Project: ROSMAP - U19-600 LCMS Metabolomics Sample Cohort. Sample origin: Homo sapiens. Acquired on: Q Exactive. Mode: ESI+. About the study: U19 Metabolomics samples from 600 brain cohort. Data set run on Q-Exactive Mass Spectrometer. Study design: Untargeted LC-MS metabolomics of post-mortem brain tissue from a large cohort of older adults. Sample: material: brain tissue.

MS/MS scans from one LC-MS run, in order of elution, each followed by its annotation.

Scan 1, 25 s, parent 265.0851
56.0503 : 0.11 = C3H6N+;
69.0342 : 0.05 = C4H5O+;
84.0450 : 0.05 = C4H6NO+;
85.0112 : 0.14 = C4H5S+;
86.0970 : 0.15 = C5H12N+;
88.0398 : 0.14 = C3H6NO2+;
102.0376 : 0.34 = C4H8NS+;
102.0553 : 0.50 = C4H8NO2+;
104.0533 : 0.11 = C4H10NS+;
104.0710 : 0.23 = C4H10NO2+;
116.0167 : 0.10 = C4H6NOS+;
131.0578 : 0.05;
133.0318 : 0.12 = C5H9O2S+;
144.0114 : 0.07 = C5H6NO2S+;
150.0584 : 0.24 = C5H12NO2S+;
153.0658 : 0.05 = C7H9N2O2+;
157.0609 : 0.05 = C6H9N2O3+;
159.0587 : 0.06 = C6H11N2OS+;
160.0430 : 0.07 = C6H10NO2S+;
162.0220 : 0.06 = C5H8NO3S+;
162.0583 : 1.00 = C6H12NO2S+;
162.0760 : 0.33 = C6H12NO4+;
163.0618 : 0.08;
171.0762 : 0.10 = C7H11N2O3+ loss of C2H6O2S;
182.1177 : 0.05;
200.1281 : 0.35;
201.1315 : 0.09;
205.0641 : 0.29 = C7H13N2O3S+ loss of C2H4O2;
206.0482 : 0.19 = C7H12NO4S+ loss of C2H5NO;
218.1381 : 0.06;
219.0799 : 0.06 = C8H15N2O3S+ loss of CH2O2;
220.0638 : 0.25 = C8H14NO4S+ loss of CH3NO;
228.1228 : 0.13;
246.1335 : 0.34;
247.1362 : 0.06;
265.0851 : 0.14 = precursor
Result: Likely formula C9H16N2O5S ([M+H]+, ion C9H17N2O5S+).

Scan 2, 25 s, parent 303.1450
83.0609 : 0.03 = C4H7N2+;
84.0449 : 0.05;
88.0398 : 0.07;
102.0553 : 0.05;
110.0716 : 1.00 = C5H8N3+;
111.0749 : 0.06;
120.0809 : 0.03 = C8H10N+;
130.0499 : 0.11;
138.0662 : 0.04;
148.0604 : 0.17;
156.0767 : 0.08 = C6H10N3O2+;
158.0448 : 0.02;
212.1181 : 0.02;
257.1396 : 0.05 = C14H17N4O+ loss of CH2O2;
285.1343 : 0.08 = C15H17N4O2+ loss of H2O;
303.1449 : 0.12 = precursor
Result: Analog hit: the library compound | O=C(Cc1ccccc1)NC(Cc1cnc[nH]1)C(=O)O | [M+H]+ | delta +29.0265 | +CH3N. Formula C15H18N4O3, [M+H]+. The scaffold is a hypothesis.

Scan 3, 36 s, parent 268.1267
52.9565 : 0.02;
70.0659 : 0.05 = C4H8N+;
72.0814 : 0.04;
84.0448 : 0.04;
84.0812 : 0.03;
91.8887 : 0.03;
110.0716 : 0.05 = C5H8N3+;
112.8891 : 0.03;
120.0813 : 0.03;
137.0459 : 0.61;
138.0163 : 0.06 = C4H5NNaO3+;
155.0427 : 1.00 = C4H8N2NaO3+;
156.0265 : 0.18 = C4H7NNaO4+;
156.0460 : 0.04;
159.0768 : 0.03;
166.0116 : 0.03;
176.1356 : 0.03;
239.1287 : 0.03;
250.1074 : 0.04;
250.8807 : 0.03;
251.0995 : 0.03;
268.1267 : 0.87 = precursor
Result: Likely formula C10H19N3O4 ([M+Na]+, ion C10H19N3NaO4+). This ion alone may not settle the call.
